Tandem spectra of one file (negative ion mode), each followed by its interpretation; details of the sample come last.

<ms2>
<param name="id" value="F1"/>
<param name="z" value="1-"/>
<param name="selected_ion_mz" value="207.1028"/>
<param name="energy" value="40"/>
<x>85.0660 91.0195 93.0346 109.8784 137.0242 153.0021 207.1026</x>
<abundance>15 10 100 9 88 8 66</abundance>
<ion>"C5H9O- loss of C7H6O2" "" "C6H5O- loss of C6H10O2" "" "C7H5O3- loss of C5H10" "" "C12H15O3- precursor"</ion>
</ms2>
C12H15O3-; most likely C12H16O3 as [M-H]-. No structure assigned. Likely class: Benzene and substituted derivatives. Observed at 18.7 min.
Candidates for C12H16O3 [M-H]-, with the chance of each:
  Isoamyl salicylate, CC(C)CCOC(=O)c1ccccc1O 46%
  Amyl salicylate, CCCCCOC(=O)c1ccccc1O 21%
  2-methylbutyl 2-hydroxybenzoate, CCC(C)COC(=O)c1ccccc1O 4%
  none of these 29%

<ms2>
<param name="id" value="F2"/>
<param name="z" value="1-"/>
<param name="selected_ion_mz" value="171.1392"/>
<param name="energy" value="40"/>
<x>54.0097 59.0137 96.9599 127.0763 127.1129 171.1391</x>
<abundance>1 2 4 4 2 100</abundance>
<ion>"" "C2H3O2- loss of C8H16" "" "C7H11O2- loss of C3H8" "C8H15O- loss of C2H4O" "C10H19O2- precursor"</ion>
</ms2>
C10H19O2-; most likely C10H20O2 as [M-H]-. No structure assigned. Observed at 18.8 min.

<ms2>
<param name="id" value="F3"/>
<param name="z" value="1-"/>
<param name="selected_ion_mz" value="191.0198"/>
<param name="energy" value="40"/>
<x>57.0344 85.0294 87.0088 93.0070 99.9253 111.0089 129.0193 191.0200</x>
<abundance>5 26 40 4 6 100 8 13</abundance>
<ion>"C3H5O- loss of C3H2O6" "C4H5O2- loss of C2H2O5" "C3H3O3- loss of C3H4O4" "" "" "C5H3O3- loss of CH4O4" "C5H5O4- loss of CH2O3" "C6H7O7- precursor"</ion>
</ms2>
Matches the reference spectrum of Citric acid. Formula C6H8O7, ion [M-H]-, structure O=C(O)CC(O)(CC(=O)O)C(=O)O. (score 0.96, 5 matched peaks). Observed at 18.8 min.

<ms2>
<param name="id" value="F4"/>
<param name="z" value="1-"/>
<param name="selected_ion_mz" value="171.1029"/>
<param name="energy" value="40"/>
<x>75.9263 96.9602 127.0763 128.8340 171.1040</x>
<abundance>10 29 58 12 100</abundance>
<ion>"" "" "C7H11O2- loss of C2H4O" "" "C9H15O3- precursor"</ion>
</ms2>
Ion formula C9H15O3-; adduct and structure open. Observed at 18.4 min.

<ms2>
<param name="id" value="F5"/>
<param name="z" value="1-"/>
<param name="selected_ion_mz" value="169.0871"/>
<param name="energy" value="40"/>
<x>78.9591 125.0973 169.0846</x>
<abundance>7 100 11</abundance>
<ion>"" "C8H13O- loss of CO2" ""</ion>
</ms2>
C9H13O3-; most likely C9H14O3 as [M-H]-. No structure assigned. Observed at 18.3 min.

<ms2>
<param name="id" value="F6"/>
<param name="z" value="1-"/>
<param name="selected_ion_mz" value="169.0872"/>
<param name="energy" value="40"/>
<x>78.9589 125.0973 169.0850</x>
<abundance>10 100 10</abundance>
<ion>"" "C8H13O- loss of CO2" ""</ion>
</ms2>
C9H13O3-; most likely C9H14O3 as [M-H]-. No structure assigned. Observed at 18.5 min.

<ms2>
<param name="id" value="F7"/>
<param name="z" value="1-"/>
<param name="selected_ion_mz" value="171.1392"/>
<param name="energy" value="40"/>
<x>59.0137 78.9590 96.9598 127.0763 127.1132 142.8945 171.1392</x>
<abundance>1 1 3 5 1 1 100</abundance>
<ion>"C2H3O2- loss of C8H16" "" "" "C7H11O2- loss of C3H8" "C8H15O- loss of C2H4O" "" "C10H19O2- precursor"</ion>
</ms2>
C10H19O2-; most likely C10H20O2 as [M-H]-. No structure assigned. Observed at 18.6 min.

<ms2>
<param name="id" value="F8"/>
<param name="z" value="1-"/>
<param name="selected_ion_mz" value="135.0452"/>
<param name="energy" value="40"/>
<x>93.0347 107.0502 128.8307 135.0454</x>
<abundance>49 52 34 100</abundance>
<ion>"C6H5O- loss of C2H2O" "C7H7O- loss of CO" "" "C8H7O2- precursor"</ion>
</ms2>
C8H7O2-; most likely C8H8O2 as [M-H]-. No structure assigned. Observed at 18.5 min.
Candidates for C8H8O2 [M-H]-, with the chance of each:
  2'-Hydroxyacetophenone, CC(=O)c1ccccc1O 35%
  Phenylacetic acid, O=C(O)Cc1ccccc1 13%
  4-(oxiran-2-yl)phenol, Oc1ccc(C2CO2)cc1 7%
  none of these 45%

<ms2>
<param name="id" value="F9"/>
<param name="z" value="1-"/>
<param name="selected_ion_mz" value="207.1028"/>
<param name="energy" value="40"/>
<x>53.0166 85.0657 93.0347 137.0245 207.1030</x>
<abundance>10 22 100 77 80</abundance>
<ion>"" "C5H9O- loss of C7H6O2" "C6H5O- loss of C6H10O2" "C7H5O3- loss of C5H10" "C12H15O3- precursor"</ion>
</ms2>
C12H15O3-; most likely C12H16O3 as [M-H]-. No structure assigned. Likely class: Benzene and substituted derivatives. Observed at 18.5 min.
Candidates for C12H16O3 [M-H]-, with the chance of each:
  Isoamyl salicylate, CC(C)CCOC(=O)c1ccccc1O 46%
  Amyl salicylate, CCCCCOC(=O)c1ccccc1O 21%
  2-methylbutyl 2-hydroxybenzoate, CCC(C)COC(=O)c1ccccc1O 4%
  none of these 29%

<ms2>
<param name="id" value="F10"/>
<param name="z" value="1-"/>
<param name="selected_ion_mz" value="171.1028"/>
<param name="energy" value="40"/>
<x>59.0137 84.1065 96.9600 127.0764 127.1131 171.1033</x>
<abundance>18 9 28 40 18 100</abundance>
<ion>"C2H3O2- loss of C7H12O" "" "" "C7H11O2- loss of C2H4O" "C8H15O- loss of CO2" "C9H15O3- precursor"</ion>
</ms2>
Ion formula C9H15O3-; adduct and structure open. Observed at 18.6 min.

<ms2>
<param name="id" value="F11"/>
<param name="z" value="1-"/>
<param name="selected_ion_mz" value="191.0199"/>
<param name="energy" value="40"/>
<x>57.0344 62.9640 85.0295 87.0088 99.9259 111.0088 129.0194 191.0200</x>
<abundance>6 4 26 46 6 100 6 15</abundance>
<ion>"C3H5O- loss of C3H2O6" "" "C4H5O2- loss of C2H2O5" "C3H3O3- loss of C3H4O4" "" "C5H3O3- loss of CH4O4" "C5H5O4- loss of CH2O3" "C6H7O7- precursor"</ion>
</ms2>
Neutral formula C6H8O7 ([M-H]-); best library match Citric acid, SMILES O=C(O)CC(O)(CC(=O)O)C(=O)O. No standard was run, so an isomer is possible. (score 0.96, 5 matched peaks). Observed at 18.5 min.

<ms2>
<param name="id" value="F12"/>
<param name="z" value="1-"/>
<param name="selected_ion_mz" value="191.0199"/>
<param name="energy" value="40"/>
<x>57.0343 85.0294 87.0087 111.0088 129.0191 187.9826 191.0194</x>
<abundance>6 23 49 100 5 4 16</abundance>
<ion>"C3H5O- loss of C3H2O6" "C4H5O2- loss of C2H2O5" "C3H3O3- loss of C3H4O4" "C5H3O3- loss of CH4O4" "C5H5O4- loss of CH2O3" "" "C6H7O7- precursor"</ion>
</ms2>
[M-H]-, C6H8O7, O=C(O)CC(O)(CC(=O)O)C(=O)O, Citric acid [level 2] Stereochemistry is not determined. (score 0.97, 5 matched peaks). Observed at 18.7 min.

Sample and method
MS platform: Thermo Q Exactive HF-X Orbitrap
Study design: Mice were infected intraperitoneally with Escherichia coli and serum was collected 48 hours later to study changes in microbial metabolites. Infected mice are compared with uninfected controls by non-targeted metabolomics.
Run details: run type: pooled QC; method: negative ion data-dependent MS/MS; material: Blood (serum); chromatography: HILIC; SeQuant ZIC- pHILIC (150 x 2.1mm,5um)
Project: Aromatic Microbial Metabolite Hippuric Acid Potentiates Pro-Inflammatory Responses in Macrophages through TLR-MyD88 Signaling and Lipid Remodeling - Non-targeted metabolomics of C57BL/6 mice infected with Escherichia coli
